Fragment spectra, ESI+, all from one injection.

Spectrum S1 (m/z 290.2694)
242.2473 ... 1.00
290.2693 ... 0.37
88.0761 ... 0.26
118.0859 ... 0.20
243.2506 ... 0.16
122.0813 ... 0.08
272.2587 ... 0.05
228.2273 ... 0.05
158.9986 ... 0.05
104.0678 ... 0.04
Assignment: Ion C16H36NO3+, likely [M+H]+ of C16H35NO3; structure open. Likely class: Organonitrogen compounds. RT 356 s.
Peak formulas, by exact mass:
290.2693: C16H36NO3+ (precursor)
272.2587: C16H34NO2+ (loss of H2O)
242.2473: C15H32NO+ (loss of CH4O2)
122.0813: C4H12NO3+
118.0859: C5H12NO2+
88.0761: C4H10NO+
Possible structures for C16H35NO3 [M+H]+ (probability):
N,N-bis(2-hydroxyethyl)dodecan-1-amine oxide, CCCCCCCCCCCC[N+]([O-])(CCO)CCO, p=46%
none of these, p=54%

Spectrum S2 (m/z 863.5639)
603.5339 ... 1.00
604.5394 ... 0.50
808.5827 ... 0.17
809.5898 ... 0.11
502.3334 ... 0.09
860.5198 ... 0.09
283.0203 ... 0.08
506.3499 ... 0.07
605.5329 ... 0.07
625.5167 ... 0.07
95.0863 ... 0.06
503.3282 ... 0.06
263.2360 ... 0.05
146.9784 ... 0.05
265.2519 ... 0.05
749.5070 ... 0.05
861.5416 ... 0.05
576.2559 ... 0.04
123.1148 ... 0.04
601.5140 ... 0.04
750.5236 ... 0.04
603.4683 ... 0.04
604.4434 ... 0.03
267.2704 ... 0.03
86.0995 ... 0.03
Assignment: Unknown. RT 422 s.

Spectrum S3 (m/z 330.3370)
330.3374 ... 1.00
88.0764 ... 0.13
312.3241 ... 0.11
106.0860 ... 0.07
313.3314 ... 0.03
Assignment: The ion is C20H44NO2+. RT 430 s.

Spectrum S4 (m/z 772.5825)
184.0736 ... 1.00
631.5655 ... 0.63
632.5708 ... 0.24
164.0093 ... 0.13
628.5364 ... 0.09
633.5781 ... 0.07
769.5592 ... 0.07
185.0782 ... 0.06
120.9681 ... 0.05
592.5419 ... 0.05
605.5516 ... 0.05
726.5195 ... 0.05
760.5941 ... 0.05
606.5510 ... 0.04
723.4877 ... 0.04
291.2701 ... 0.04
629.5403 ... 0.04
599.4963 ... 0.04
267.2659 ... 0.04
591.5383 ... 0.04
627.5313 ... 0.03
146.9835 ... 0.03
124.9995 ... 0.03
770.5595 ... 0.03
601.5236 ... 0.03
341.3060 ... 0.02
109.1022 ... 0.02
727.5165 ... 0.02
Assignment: The ion is C43H83NO8P+. Likely class: Glycerophospholipids. RT 512 s.
Peak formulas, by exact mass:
631.5655: C41H75O4+
605.5516: C39H73O4+
592.5419: C34H75NO4P+
120.9681: C2H2O4P+

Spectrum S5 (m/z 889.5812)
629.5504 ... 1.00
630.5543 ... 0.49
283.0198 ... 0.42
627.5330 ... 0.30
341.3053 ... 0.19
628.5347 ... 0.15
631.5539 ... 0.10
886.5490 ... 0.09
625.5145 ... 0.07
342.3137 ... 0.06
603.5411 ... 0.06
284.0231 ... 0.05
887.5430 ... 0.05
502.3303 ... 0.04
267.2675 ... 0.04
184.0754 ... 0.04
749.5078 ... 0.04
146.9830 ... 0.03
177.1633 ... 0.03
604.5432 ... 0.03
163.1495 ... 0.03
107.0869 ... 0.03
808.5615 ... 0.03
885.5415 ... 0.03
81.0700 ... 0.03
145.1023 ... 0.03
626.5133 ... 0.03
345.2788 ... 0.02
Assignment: Ion C47H86O13P+, likely [M+H]+ of C47H85O13P; structure open. Likely class: Glycerophospholipids. RT 512 s.
Peak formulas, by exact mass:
629.5504: C41H73O4+
627.5330: C41H71O4+
341.3053: C21H41O3+

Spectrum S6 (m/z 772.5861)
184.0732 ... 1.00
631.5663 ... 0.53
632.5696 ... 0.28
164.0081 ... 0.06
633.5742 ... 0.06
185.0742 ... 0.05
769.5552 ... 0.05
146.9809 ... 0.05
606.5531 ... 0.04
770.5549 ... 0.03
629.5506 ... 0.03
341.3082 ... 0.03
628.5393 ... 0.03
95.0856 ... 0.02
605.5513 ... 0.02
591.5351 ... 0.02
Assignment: The ion is C43H83NO8P+. Likely class: Glycerophospholipids. RT 544 s.
Peak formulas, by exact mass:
631.5663: C41H75O4+

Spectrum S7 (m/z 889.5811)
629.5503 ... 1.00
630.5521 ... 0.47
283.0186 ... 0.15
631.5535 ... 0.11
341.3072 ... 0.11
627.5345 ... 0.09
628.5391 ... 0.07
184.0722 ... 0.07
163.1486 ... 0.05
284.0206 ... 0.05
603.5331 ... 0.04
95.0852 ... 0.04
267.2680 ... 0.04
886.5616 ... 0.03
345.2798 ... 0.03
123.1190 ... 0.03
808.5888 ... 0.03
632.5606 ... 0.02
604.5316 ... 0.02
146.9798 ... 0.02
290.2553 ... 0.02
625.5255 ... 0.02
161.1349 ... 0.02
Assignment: Ion C47H86O13P+, likely [M+H]+ of C47H85O13P; structure open. Likely class: Glycerophospholipids. RT 545 s.
Peak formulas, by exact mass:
629.5503: C41H73O4+
627.5345: C41H71O4+
603.5331: C39H71O4+
163.1486: C12H19+

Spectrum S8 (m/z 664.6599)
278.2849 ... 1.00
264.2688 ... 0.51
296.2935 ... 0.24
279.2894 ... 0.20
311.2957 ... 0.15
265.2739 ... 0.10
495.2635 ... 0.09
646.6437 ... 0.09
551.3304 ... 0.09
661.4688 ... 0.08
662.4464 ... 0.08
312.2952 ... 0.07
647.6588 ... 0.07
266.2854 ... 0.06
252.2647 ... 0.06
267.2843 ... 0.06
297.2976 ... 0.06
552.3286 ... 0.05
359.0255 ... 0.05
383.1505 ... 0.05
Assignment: [M+H]+ of Cer 43:1;O2, C43H85NO3. RT 627 s.
Peak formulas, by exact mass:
278.2849: C19H36N+
264.2688: C18H34N+

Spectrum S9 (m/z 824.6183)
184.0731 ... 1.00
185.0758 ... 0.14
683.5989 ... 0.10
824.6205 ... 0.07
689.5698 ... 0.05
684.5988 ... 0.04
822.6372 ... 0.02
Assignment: The ion is C47H87NO8P+. Likely class: Glycerophospholipids. RT 637 s.
Peak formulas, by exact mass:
824.6205: C47H87NO8P+ (precursor)
683.5989: C45H79O4+

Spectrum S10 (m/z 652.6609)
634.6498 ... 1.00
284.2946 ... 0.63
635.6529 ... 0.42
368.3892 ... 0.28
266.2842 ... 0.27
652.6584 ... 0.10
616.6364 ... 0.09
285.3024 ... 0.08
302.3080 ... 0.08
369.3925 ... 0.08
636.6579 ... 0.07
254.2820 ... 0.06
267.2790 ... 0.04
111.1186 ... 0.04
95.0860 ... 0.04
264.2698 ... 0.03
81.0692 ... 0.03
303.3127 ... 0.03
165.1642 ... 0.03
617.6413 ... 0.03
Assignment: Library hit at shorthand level: Cer 42:0;O2 | C42H85NO3 | [M+H]+. Compound class: ceramide. RT 651 s.
Peak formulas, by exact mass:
652.6584: C42H86NO3+ (precursor)
634.6498: C42H84NO2+ (loss of H2O)
368.3892: C24H50NO+
284.2946: C18H38NO+
266.2842: C18H36N+
95.0860: C7H11+

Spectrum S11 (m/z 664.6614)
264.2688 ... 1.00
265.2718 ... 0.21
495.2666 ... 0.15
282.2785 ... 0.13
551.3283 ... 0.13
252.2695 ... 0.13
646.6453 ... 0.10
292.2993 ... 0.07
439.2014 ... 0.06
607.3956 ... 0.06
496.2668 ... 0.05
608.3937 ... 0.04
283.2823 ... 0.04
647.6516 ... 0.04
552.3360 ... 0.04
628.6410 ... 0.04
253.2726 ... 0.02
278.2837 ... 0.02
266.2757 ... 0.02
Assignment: Fragments are those of a ceramide. Mass fits Cer 18:1;O2/25:0, C43H85NO3, as [M+H]+. RT 669 s.
Peak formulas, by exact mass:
292.2993: C20H38N+
282.2785: C18H36NO+
264.2688: C18H34N+
252.2695: C17H34N+

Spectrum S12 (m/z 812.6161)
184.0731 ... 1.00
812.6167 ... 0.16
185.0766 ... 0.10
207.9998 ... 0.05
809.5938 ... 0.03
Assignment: Ion C46H87NO8P+, likely [M+H]+ of C46H86NO8P; structure open. Likely class: Glycerophospholipids. RT 719 s.
Peak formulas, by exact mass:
812.6167: C46H87NO8P+ (precursor)
207.9998: C5H7NO6P+

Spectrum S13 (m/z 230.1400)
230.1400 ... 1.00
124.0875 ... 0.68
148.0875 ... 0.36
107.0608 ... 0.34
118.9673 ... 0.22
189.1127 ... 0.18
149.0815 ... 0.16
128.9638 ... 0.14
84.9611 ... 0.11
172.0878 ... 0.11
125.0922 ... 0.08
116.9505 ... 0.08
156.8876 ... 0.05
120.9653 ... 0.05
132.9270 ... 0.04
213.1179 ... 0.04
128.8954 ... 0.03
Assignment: The ion is C12H16N5+. Likely class: Diazines. RT 796 s.
Peak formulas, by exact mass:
230.1400: C12H16N5+ (precursor)
189.1127: C10H13N4+ (loss of C2H3N)
172.0878: C10H10N3+ (loss of C2H6N2)
149.0815: C7H9N4+ (loss of C5H7N)
148.0875: C8H10N3+ (loss of C4H6N2)
124.0875: C6H10N3+
107.0608: C6H7N2+

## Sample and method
Mass spectrometer: maXis
Run details: blank or medium control
Sample metadata: material: food; method: C18 RP-UPLC, Bruker maXis Impact QTOF; extract: ethanol
Data set: ONR - Human Diet - QTOF
